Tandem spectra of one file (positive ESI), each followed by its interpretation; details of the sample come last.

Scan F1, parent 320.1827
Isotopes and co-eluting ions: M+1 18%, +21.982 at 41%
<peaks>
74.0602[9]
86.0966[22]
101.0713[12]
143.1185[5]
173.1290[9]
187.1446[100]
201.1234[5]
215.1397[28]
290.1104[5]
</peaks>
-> Likely formula C13H25N3O6 ([M+H]+, ion C13H26N3O6+). Likely class: Polypeptides. Confidence 0.98. Elutes at 8.1 min. Collision energy 30.
Peak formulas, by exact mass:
74.0602 C3H8NO+
86.0966 C5H12N+
101.0713 C4H9N2O+
143.1185 C7H15N2O+
173.1290 C8H17N2O2+
187.1446 C9H19N2O2+
201.1234 C9H17N2O3+
215.1397 C10H19N2O3+
Candidates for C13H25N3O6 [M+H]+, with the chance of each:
Thr-Leu-Ser, CC(C)CC(NC(=O)C(N)C(C)O)C(=O)NC(CO)C(=O)O 6%
Ser-Leu-Thr, CC(C)CC(NC(=O)C(N)CO)C(=O)NC(C(=O)O)C(C)O 4%
other 90%

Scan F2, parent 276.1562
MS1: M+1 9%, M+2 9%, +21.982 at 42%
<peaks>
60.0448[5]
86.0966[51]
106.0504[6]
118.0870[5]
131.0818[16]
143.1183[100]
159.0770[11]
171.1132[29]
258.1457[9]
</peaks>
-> Likely formula C11H21N3O5 ([M+H]+, ion C11H22N3O5+). Likely class: Polypeptides. Confidence 0.98. Elutes at 8.1 min. Collision energy 30.
Peak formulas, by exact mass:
60.0448 C2H6NO+
86.0966 C5H12N+
106.0504 C3H8NO3+
118.0870 C5H12NO2+
131.0818 C5H11N2O2+
143.1183 C7H15N2O+
159.0770 C6H11N2O3+
171.1132 C8H15N2O2+
258.1457 C11H20N3O4+ (H2O lost)
Candidates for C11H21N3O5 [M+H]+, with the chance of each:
Gly-Leu-Ser, CC(C)CC(NC(=O)CN)C(=O)NC(CO)C(=O)O 15%
other 85%

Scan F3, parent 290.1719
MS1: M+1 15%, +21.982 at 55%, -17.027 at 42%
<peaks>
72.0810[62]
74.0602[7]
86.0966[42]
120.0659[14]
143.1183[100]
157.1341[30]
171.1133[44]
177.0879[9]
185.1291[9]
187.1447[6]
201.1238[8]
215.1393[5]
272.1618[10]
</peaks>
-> Likely formula C12H23N3O5 ([M+H]+, ion C12H24N3O5+). Confidence 1.00. Elutes at 8.2 min. Collision energy 30.
Peak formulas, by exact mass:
72.0810 C4H10N+
74.0602 C3H8NO+
86.0966 C5H12N+
120.0659 C4H10NO3+
143.1183 C7H15N2O+
157.1341 C8H17N2O+
171.1133 C8H15N2O2+
177.0879 C6H13N2O4+
185.1291 C9H17N2O2+
187.1447 C9H19N2O2+
201.1238 C9H17N2O3+ (C3H7NO2 lost)
215.1393 C10H19N2O3+ (C2H5NO2 lost)
272.1618 C12H22N3O4+ (H2O lost)

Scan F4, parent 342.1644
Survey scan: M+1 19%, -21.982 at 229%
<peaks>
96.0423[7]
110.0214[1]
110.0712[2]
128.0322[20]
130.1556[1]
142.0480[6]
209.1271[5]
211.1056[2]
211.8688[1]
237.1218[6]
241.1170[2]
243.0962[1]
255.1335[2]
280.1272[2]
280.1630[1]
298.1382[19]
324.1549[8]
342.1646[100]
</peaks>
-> Likely formula C13H25N3O6 ([M+Na]+, ion C13H25N3NaO6+). Likely class: Polypeptides. Confidence 1.00. Elutes at 8.2 min. Collision energy 30.
Peak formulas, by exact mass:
96.0423 C3H7NNaO+
110.0214 C3H5NNaO2+
110.0712 C5H8N3+
128.0322 C3H7NNaO3+
142.0480 C4H9NNaO3+
209.1271 C9H18N2NaO2+
211.1056 C8H16N2NaO3+
237.1218 C10H18N2NaO3+
241.1170 C9H18N2NaO4+
243.0962 C8H16N2NaO5+ (C5H9NO lost)
280.1272 C11H19N3NaO4+ (C2H6O2 lost)
280.1630 C12H23N3NaO3+ (CH2O3 lost)
298.1382 C11H21N3NaO5+ (C2H4O lost)
342.1646 precursor
Candidates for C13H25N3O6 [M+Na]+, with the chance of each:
Thr-Leu-Ser, CC(C)CC(NC(=O)C(N)C(C)O)C(=O)NC(CO)C(=O)O 13%
Thr-Ile-Ser, CCC(C)C(NC(=O)C(N)C(C)O)C(=O)NC(CO)C(=O)O 11%
other 76%

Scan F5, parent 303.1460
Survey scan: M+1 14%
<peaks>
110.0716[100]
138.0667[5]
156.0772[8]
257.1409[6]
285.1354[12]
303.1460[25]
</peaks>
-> Likely formula C15H18N4O3 ([M+H]+, ion C15H19N4O3+). Likely class: Carboxylic acids and derivatives. Confidence 1.00. Elutes at 8.2 min. Collision energy 30.
Peak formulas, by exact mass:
110.0716 C5H8N3+
138.0667 C6H8N3O+
156.0772 C6H10N3O2+
257.1409 C14H17N4O+ (CH2O2 lost)
285.1354 C15H17N4O2+ (H2O lost)
303.1460 precursor
Candidates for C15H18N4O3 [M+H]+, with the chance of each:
Histidinyl-Phenylalanine, NC(Cc1cnc[nH]1)C(=O)NC(Cc1ccccc1)C(=O)O 19%
Phe-his, NC(Cc1ccccc1)C(=O)NC(Cc1cnc[nH]1)C(=O)O 4%
other 77%

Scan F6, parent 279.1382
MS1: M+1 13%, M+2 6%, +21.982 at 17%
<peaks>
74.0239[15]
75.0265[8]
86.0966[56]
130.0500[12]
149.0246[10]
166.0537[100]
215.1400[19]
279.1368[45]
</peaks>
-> Likely formula C11H22N2O4S ([M+H]+, ion C11H23N2O4S+). Likely class: Carboxylic acids and derivatives. Confidence 0.97. Elutes at 8.2 min. Collision energy 30.
Peak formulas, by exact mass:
74.0239 C2H4NO2+
75.0265 C3H7S+
86.0966 C5H12N+
130.0500 C5H8NO3+
149.0246 C8H5O3+
166.0537 C5H12NO3S+
215.1400 C10H19N2O3+ (CH4OS lost)
279.1368 precursor
Candidates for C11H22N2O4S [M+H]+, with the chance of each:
Ile-Met(O), CCC(C)C(N)C(=O)NC(CC[S+](C)[O-])C(=O)O 28%
CC(C)CC(N)C(=O)NC(CCS(C)=O)C(=O)O 18%
other 54%

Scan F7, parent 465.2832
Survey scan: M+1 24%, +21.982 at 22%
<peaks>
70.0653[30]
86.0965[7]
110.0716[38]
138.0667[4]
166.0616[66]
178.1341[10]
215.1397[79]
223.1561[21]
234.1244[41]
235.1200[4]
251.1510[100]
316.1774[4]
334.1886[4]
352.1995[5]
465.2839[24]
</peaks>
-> Likely formula C22H36N6O5 ([M+H]+, ion C22H37N6O5+). Likely class: Polypeptides. Confidence 1.00. Elutes at 8.2 min. Collision energy 30.
Peak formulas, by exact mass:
70.0653 C4H8N+
86.0965 C5H12N+
110.0716 C5H8N3+
138.0667 C6H8N3O+
166.0616 C7H8N3O2+
178.1341 C10H16N3+
215.1397 C10H19N2O3+
223.1561 C11H19N4O+
234.1244 C12H16N3O2+
235.1200 C11H15N4O2+
251.1510 C12H19N4O2+
316.1774 C16H22N5O2+
334.1886 C16H24N5O3+
352.1995 C16H26N5O4+
465.2839 precursor
Candidates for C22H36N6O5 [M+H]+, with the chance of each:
CC(C)CC(N)C(=O)NC(Cc1cnc[nH]1)C(=O)N1CCCC1C(=O)NC(C(=O)O)C(C)C (in silico) 12%
CCC(C)C(N)C(=O)NC(Cc1cnc[nH]1)C(=O)N1CCCC1C(=O)NC(C(=O)O)C(C)C (in silico) 5%
other 83%

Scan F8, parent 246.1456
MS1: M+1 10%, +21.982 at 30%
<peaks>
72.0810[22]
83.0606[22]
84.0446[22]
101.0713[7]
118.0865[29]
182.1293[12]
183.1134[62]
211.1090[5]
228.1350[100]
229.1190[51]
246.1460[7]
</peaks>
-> Likely formula C10H19N3O4 ([M+H]+, ion C10H20N3O4+). Likely class: Carboxylic acids and derivatives. Confidence 0.99. Elutes at 8.2 min. Collision energy 30.
Peak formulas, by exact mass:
72.0810 C4H10N+
83.0606 C4H7N2+
84.0446 C4H6NO+
101.0713 C4H9N2O+
118.0865 C5H12NO2+
182.1293 C9H16N3O+ (CH2O2 + H2O lost)
183.1134 C9H15N2O2+ (CH5NO2 lost)
211.1090 C10H15N2O3+ (H2O + NH3 lost)
228.1350 C10H18N3O3+ (H2O lost)
229.1190 C10H17N2O4+ (NH3 lost)
246.1460 precursor
Candidates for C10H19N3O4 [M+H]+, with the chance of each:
Glutaminyl-Valine, CC(C)C(NC(=O)C(N)CCC(N)=O)C(=O)O 45%
other 55%

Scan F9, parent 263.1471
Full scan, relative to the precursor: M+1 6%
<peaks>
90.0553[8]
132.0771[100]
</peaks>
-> Composition C8H19N6O4+; not identified further. Likely class: Carboxylic acids and derivatives. Confidence 1.00. Elutes at 8.2 min. Collision energy 30.
Peak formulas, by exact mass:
90.0553 C3H8NO2+
132.0771 C4H10N3O2+

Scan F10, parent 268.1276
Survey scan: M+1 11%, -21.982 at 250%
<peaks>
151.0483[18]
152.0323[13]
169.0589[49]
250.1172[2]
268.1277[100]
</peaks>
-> Likely formula C10H19N3O4 ([M+Na]+, ion C10H19N3NaO4+). Likely class: Carboxylic acids and derivatives. Confidence 0.99. Elutes at 8.2 min. Collision energy 30.
Peak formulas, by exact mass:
151.0483 C5H8N2NaO2+
152.0323 C5H7NNaO3+
169.0589 C5H10N2NaO3+ (C5H9NO lost)
250.1172 C10H17N3NaO3+ (H2O lost)
268.1277 precursor
Candidates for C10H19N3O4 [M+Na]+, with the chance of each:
H-Val-Gln-OH, CC(C)C(N)C(=O)NC(CCC(N)=O)C(=O)O 29%
Glutaminyl-Valine, CC(C)C(NC(=O)C(N)CCC(N)=O)C(=O)O 6%
other 65%

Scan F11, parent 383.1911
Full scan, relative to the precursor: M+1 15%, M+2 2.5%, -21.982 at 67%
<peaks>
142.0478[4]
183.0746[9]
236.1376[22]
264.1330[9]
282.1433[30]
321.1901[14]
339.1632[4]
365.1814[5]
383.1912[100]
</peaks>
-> Likely formula C15H28N4O6 ([M+Na]+, ion C15H28N4NaO6+). Confidence 0.99. Elutes at 8.2 min. Collision energy 30.
Peak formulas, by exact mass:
142.0478 C4H9NNaO3+
183.0746 C6H12N2NaO3+
236.1376 C10H19N3NaO2+
264.1330 C11H19N3NaO3+
282.1433 C11H21N3NaO4+
321.1901 C14H26N4NaO3+ (CH2O3 lost)
365.1814 C15H26N4NaO5+ (H2O lost)
383.1912 precursor

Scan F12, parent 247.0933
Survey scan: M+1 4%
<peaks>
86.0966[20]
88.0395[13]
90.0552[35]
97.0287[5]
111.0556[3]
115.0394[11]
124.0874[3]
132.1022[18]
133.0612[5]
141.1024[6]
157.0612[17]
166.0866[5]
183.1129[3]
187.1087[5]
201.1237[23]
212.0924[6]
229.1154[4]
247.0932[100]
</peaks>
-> Composition C9H15N2O6+; not identified further. Confidence 0.97. Elutes at 8.2 min. Collision energy 30.
Peak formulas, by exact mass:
86.0966 C5H12N+
88.0395 C3H6NO2+
90.0552 C3H8NO2+
97.0287 C5H5O2+
111.0556 C5H7N2O+
115.0394 C5H7O3+
132.1022 C6H14NO2+
133.0612 C4H9N2O3+
141.1024 C7H13N2O+
157.0612 C6H9N2O3+ (C3H6O3 lost)
247.0932 precursor
Candidates, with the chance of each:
5,6-Dihydrouridine, O=C1CCN(C2OC(CO)C(O)C2O)C(=O)N1 as [M+H]+ 23%
NC(=O)CC(NC1OC(CO)C(O)C1O)C(=O)O as [M+H-H2O]+ 5%
NC(CC(=O)NC1OC(CO)C(O)C1O)C(=O)O as [M+H-H2O]+ (in silico) 5%
other 67%

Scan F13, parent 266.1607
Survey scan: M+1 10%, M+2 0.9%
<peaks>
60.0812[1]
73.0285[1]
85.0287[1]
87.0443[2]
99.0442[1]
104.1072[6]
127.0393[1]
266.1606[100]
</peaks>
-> Composition C11H24NO6+; not identified further. Likely class: Organooxygen compounds. Confidence 1.00. Elutes at 8.3 min. Collision energy 30.
Peak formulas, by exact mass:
60.0812 C3H10N+
73.0285 C3H5O2+
85.0287 C4H5O2+
87.0443 C4H7O2+
99.0442 C5H7O2+
104.1072 C5H14NO+
127.0393 C6H7O3+
266.1606 precursor

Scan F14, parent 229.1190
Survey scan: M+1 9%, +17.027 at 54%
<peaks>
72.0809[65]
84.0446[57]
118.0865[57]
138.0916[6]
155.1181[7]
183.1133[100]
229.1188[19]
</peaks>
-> Composition C10H17N2O4+; not identified further. Likely class: Carboxylic acids and derivatives. Confidence 1.00. Elutes at 8.3 min. Collision energy 30.
Peak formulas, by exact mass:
72.0809 C4H10N+
84.0446 C4H6NO+
118.0865 C5H12NO2+
138.0916 C8H12NO+ (C2H5NO3 lost)
155.1181 C8H15N2O+ (C2H2O3 lost)
183.1133 C9H15N2O2+ (CH2O2 lost)
229.1188 precursor

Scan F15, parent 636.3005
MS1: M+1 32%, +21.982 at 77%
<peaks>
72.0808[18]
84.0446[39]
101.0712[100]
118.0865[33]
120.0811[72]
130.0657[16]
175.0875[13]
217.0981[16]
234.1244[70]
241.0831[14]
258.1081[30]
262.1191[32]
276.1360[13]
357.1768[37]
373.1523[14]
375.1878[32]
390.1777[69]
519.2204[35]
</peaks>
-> Likely formula C28H41N7O10 ([M+H]+, ion C28H42N7O10+). Likely class: Carboxylic acids and derivatives. Confidence 1.00. Elutes at 8.3 min. Collision energy 30.
Peak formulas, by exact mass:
72.0808 C4H10N+
84.0446 C4H6NO+
101.0712 C4H9N2O+
118.0865 C5H12NO2+
120.0811 C8H10N+
130.0657 C9H8N+
175.0875 C10H11N2O+
217.0981 C12H13N2O2+
234.1244 C12H16N3O2+
258.1081 C8H14N6O4+•
262.1191 C13H16N3O3+
373.1523 C18H21N4O5+
375.1878 C15H27N4O7+
519.2204 C23H31N6O8+
Candidates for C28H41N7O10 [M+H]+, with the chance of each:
CC(C)C(NC(=O)C(CCC(=O)O)NC(=O)C(CCC(N)=O)NC(=O)C(Cc1ccccc1)NC(=O)C(N)CC(N)=O)C(=O)O (in silico) 22%
other 78%

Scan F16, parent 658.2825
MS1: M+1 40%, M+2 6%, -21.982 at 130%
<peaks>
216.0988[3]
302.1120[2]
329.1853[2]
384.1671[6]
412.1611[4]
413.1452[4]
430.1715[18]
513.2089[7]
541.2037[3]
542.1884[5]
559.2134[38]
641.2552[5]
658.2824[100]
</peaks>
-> Likely formula C28H41N7O10 ([M+Na]+, ion C28H41N7NaO10+). This ion alone may not settle the call. Confidence 0.93. Elutes at 8.3 min. Collision energy 30.
Peak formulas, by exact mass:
216.0988 C8H14N3O4+
302.1120 C13H17N3NaO4+
513.2089 C22H30N6NaO7+
541.2037 C23H30N6NaO8+
559.2134 C23H32N6NaO9+ (C5H9NO lost)
641.2552 C28H38N6NaO10+ (NH3 lost)
658.2824 precursor

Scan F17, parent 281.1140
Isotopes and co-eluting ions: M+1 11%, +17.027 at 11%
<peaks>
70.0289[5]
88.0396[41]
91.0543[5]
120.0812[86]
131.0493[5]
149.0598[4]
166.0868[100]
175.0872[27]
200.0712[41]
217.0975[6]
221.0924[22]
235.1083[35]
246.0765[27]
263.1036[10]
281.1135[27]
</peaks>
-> C13H16N2O5, seen as [M+H]+. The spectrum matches Asp-Phe, c1cccc(CC(NC(=O)C(N)CC(=O)O)C(=O)O)c1 (MSI level 2). (Organic acids and derivatives / Carboxylic acids and derivatives). Elutes at 8.3 min. Collision energy 30.
Peak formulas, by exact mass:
70.0289 C3H4NO+
88.0396 C3H6NO2+
91.0543 C7H7+ benzyl/tropylium
120.0812 C8H10N+ phenylalanine immonium
131.0493 C9H7O+
149.0598 C9H9O2+ (*C(Cc1ccccc1)C(=O)O)
166.0868 C9H12NO2+ (*NC(Cc1ccccc1)C(=O)O)
175.0872 C10H11N2O+
200.0712 C12H10NO2+ (CH7NO3 lost)
217.0975 C12H13N2O2+ (CH2O2 + H2O lost)
221.0924 C11H13N2O3+ (*C(N)C(=O)NC(Cc1ccccc1)C(=O)O)
235.1083 C12H15N2O3+ (CH2O2 lost)
246.0765 C13H12NO4+ (H2O + NH3 lost)
263.1036 C13H15N2O4+ (H2O lost)
281.1135 precursor

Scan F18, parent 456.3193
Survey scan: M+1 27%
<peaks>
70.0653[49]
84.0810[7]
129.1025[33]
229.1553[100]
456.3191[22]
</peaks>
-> Likely formula C22H41N5O5 ([M+H]+, ion C22H42N5O5+). Likely class: Carboxylic acids and derivatives. Confidence 0.99. Elutes at 8.3 min. Collision energy 30.
Peak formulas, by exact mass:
70.0653 C4H8N+
84.0810 C5H10N+
129.1025 C6H13N2O+
229.1553 C11H21N2O3+
456.3191 precursor
Candidates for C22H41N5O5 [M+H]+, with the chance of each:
CC(C)CC(NC(=O)C1CCCN1C(=O)C(NC(=O)C(N)CCCCN)C(C)C)C(=O)O (in silico) 7%
CCC(C)C(NC(=O)C1CCCN1C(=O)C(NC(=O)C(N)CCCCN)C(C)C)C(=O)O (in silico) 5%
other 88%

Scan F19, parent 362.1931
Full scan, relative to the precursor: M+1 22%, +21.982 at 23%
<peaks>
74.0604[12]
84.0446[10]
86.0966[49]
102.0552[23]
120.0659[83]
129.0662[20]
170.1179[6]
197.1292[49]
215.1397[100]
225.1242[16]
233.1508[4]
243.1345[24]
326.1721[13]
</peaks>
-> Likely formula C15H27N3O7 ([M+H]+, ion C15H28N3O7+). Likely class: Polypeptides. Confidence 1.00. Elutes at 8.4 min. Collision energy 30.
Peak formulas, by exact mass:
74.0604 C3H8NO+
84.0446 C4H6NO+
86.0966 C5H12N+
102.0552 C4H8NO2+
120.0659 C4H10NO3+
129.0662 C5H9N2O2+
170.1179 C9H16NO2+
197.1292 C10H17N2O2+
215.1397 C10H19N2O3+
225.1242 C11H17N2O3+
233.1508 C10H21N2O4+
243.1345 C11H19N2O4+
326.1721 C15H24N3O5+ (2 H2O lost)

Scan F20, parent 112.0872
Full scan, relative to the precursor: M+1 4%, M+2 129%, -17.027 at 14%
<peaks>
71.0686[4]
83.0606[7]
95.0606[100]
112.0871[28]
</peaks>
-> Composition C5H10N3+; not identified further. Likely class: Organonitrogen compounds. Confidence 1.00. Elutes at 8.4 min. Collision energy 30.
Peak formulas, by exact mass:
83.0606 C4H7N2+ (CH3N lost)
95.0606 C5H7N2+ (NH3 lost)
112.0871 precursor

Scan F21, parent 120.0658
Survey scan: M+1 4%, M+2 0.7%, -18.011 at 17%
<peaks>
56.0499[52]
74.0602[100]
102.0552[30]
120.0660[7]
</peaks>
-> Composition C4H10NO3+; not identified further. Likely class: Carboxylic acids and derivatives. Confidence 1.00. Elutes at 8.4 min. Collision energy 30.
Peak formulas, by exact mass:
56.0499 C3H6N+ (CH2O2 + H2O lost)
74.0602 C3H8NO+ (CH2O2 lost)
102.0552 C4H8NO2+ (H2O lost)
120.0660 precursor

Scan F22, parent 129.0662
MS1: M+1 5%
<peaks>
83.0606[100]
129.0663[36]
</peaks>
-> Likely formula C5H8N2O2 ([M+H]+, ion C5H9N2O2+). Likely class: Carboxylic acids and derivatives. Confidence 0.97. Elutes at 8.4 min. Collision energy 30.
Peak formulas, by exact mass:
83.0606 C4H7N2+ (CH2O2 lost)
129.0663 precursor
Candidates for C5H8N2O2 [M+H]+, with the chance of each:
3-methyl-4,5-dihydro-1H-pyrazole-5-carboxylic acid, CC1=NNC(C(=O)O)C1 15%
1,2,5,6-tetrahydropyrimidine-6-carboxylic acid, O=C(O)C1CC=NCN1 5%
1,4,5,6-tetrahydropyridazine-6-carboxylic acid, O=C(O)C1CCC=NN1 4%
2-methyl-4,5-dihydro-1H-imidazole-5-carboxylic acid, CC1=NCC(C(=O)O)N1 3%
other 73%

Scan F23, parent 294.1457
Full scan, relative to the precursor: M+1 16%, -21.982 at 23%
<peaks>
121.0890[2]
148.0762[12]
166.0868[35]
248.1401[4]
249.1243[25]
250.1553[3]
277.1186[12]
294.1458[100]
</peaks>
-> Composition C14H20N3O4+; not identified further. Likely class: Carboxylic acids and derivatives. Confidence 0.99. Elutes at 8.4 min. Collision energy 30.
Peak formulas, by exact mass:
148.0762 C9H10NO+
166.0868 C9H12NO2+
248.1401 C13H18N3O2+ (CH2O2 lost)
249.1243 C13H17N2O3+ (CH3NO lost)
250.1553 C13H20N3O2+ (CO2 lost)
277.1186 C14H17N2O4+ (NH3 lost)
294.1458 precursor

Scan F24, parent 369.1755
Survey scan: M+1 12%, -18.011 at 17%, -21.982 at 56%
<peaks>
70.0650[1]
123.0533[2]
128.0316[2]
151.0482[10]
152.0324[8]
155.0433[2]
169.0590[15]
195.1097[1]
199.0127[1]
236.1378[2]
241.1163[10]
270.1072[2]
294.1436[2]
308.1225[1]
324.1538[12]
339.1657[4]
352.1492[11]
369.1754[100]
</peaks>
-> Likely formula C14H26N4O6 ([M+Na]+, ion C14H26N4NaO6+). Likely class: Polypeptides. Confidence 1.00. Elutes at 8.4 min. Collision energy 30.
Peak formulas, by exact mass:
70.0650 C4H8N+
123.0533 C4H8N2NaO+
128.0316 C3H7NNaO3+
151.0482 C5H8N2NaO2+
152.0324 C5H7NNaO3+
155.0433 C4H8N2NaO3+
169.0590 C5H10N2NaO3+
195.1097 C5H15N4O4+
236.1378 C10H19N3NaO2+
241.1163 C9H18N2NaO4+
270.1072 C9H17N3NaO5+ (C5H9NO lost)
294.1436 C12H21N3NaO4+ (C2H5NO2 lost)
308.1225 C12H19N3NaO5+ (C2H7NO lost)
324.1538 C13H23N3NaO5+ (CH3NO lost)
339.1657 C13H24N4NaO5+ (CH2O lost)
352.1492 C14H23N3NaO6+ (NH3 lost)
369.1754 precursor

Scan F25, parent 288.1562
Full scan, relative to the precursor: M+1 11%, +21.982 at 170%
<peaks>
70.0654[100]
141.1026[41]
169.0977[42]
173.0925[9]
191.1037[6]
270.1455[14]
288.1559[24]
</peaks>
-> Likely formula C12H21N3O5 ([M+H]+, ion C12H22N3O5+). Likely class: Carboxylic acids and derivatives. Confidence 1.00. Elutes at 8.4 min. Collision energy 30.
Peak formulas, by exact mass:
70.0654 C4H8N+
141.1026 C7H13N2O+
169.0977 C8H13N2O2+
173.0925 C7H13N2O3+
191.1037 C7H15N2O4+ (C5H7NO lost)
270.1455 C12H20N3O4+ (H2O lost)
288.1559 precursor
Candidates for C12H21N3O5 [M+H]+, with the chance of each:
Pro-Ala-Thr, CC(NC(=O)C1CCCN1)C(=O)NC(C(=O)O)C(C)O 50%
other 50%

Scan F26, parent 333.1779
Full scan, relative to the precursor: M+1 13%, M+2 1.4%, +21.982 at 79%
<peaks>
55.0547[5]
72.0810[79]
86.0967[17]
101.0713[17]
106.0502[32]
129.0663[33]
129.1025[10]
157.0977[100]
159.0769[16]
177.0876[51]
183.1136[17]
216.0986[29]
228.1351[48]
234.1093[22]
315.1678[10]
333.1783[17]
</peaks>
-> Likely formula C13H24N4O6 ([M+H]+, ion C13H25N4O6+). Likely class: Polypeptides. Confidence 1.00. Elutes at 8.4 min. Collision energy 30.
Peak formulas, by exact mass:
55.0547 C4H7+
72.0810 C4H10N+
86.0967 C5H12N+
101.0713 C4H9N2O+
106.0502 C3H8NO3+
129.0663 C5H9N2O2+
129.1025 C6H13N2O+
157.0977 C7H13N2O2+
159.0769 C6H11N2O3+
177.0876 C6H13N2O4+
183.1136 C9H15N2O2+
216.0986 C8H14N3O4+
228.1351 C10H18N3O3+
234.1093 C8H16N3O5+ (C5H9NO lost)
315.1678 C13H23N4O5+ (H2O lost)
333.1783 precursor
Candidates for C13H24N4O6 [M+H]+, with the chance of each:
CC(NC(=O)CNC(=O)C(N)C(C)C)C(=O)NC(CO)C(=O)O (in silico) 22%
other 78%

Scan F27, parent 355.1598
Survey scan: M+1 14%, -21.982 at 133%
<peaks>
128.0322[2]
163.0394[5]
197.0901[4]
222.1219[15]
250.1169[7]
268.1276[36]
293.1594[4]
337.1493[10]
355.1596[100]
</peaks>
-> Likely formula C13H24N4O6 ([M+Na]+, ion C13H24N4NaO6+). Likely class: Polypeptides. Confidence 0.99. Elutes at 8.4 min. Collision energy 30.
Peak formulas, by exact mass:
128.0322 C3H7NNaO3+
163.0394 C9H7O3+
197.0901 C7H14N2NaO3+
222.1219 C9H17N3NaO2+
250.1169 C10H17N3NaO3+
268.1276 C10H19N3NaO4+ (C3H5NO2 lost)
293.1594 C12H22N4NaO3+ (CH2O3 lost)
337.1493 C13H22N4NaO5+ (H2O lost)
355.1596 precursor
Candidates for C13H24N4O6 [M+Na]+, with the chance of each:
CC(NC(=O)CNC(=O)C(N)C(C)C)C(=O)NC(CO)C(=O)O (in silico) 13%
other 87%

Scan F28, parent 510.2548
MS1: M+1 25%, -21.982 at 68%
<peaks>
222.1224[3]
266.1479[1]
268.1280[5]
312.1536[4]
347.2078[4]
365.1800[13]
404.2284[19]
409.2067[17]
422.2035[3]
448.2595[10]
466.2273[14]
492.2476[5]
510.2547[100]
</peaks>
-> Likely formula C21H37N5O8 ([M+Na]+, ion C21H37N5NaO8+). Confidence 0.99. Elutes at 8.4 min. Collision energy 30.
Peak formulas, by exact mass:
222.1224 C9H17N3NaO2+
266.1479 C11H21N3NaO3+
268.1280 C10H19N3NaO4+
312.1536 C12H23N3NaO5+
365.1800 C15H26N4NaO5+
409.2067 C17H30N4NaO6+
466.2273 C19H33N5NaO7+ (C2H4O lost)
510.2547 precursor

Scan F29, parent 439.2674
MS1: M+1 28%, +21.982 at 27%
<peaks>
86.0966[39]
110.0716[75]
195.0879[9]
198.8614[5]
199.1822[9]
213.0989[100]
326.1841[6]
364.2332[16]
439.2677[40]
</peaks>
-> Likely formula C20H34N6O5 ([M+H]+, ion C20H35N6O5+). Likely class: Polypeptides. Confidence 0.99. Elutes at 8.5 min. Collision energy 30.
Peak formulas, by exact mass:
86.0966 C5H12N+
110.0716 C5H8N3+
195.0879 C8H11N4O2+
213.0989 C8H13N4O3+
439.2677 precursor
Candidates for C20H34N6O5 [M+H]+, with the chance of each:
CCC(C)C(N)C(=O)NC(C(=O)NC(Cc1cnc[nH]1)C(=O)NCC(=O)O)C(C)CC (in silico) 4%
CCC(C)C(NC(=O)C(N)CC(C)C)C(=O)NC(Cc1cnc[nH]1)C(=O)NCC(=O)O (in silico) 3%
CC(C)CC(N)C(=O)NC(CC(C)C)C(=O)NC(Cc1cnc[nH]1)C(=O)NCC(=O)O (in silico) 3%
CCC(C)C(N)C(=O)NC(CC(C)C)C(=O)NC(Cc1cnc[nH]1)C(=O)NCC(=O)O (in silico) 3%
other 87%

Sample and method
Organism: Homo sapiens
Instrument: Thermo Q Exactive Plus Orbitrap
Time: time point 16
Material: jejunum lumen supernatant
Method: HILIC, positive mode
Run details: factor: Time point 16
Title: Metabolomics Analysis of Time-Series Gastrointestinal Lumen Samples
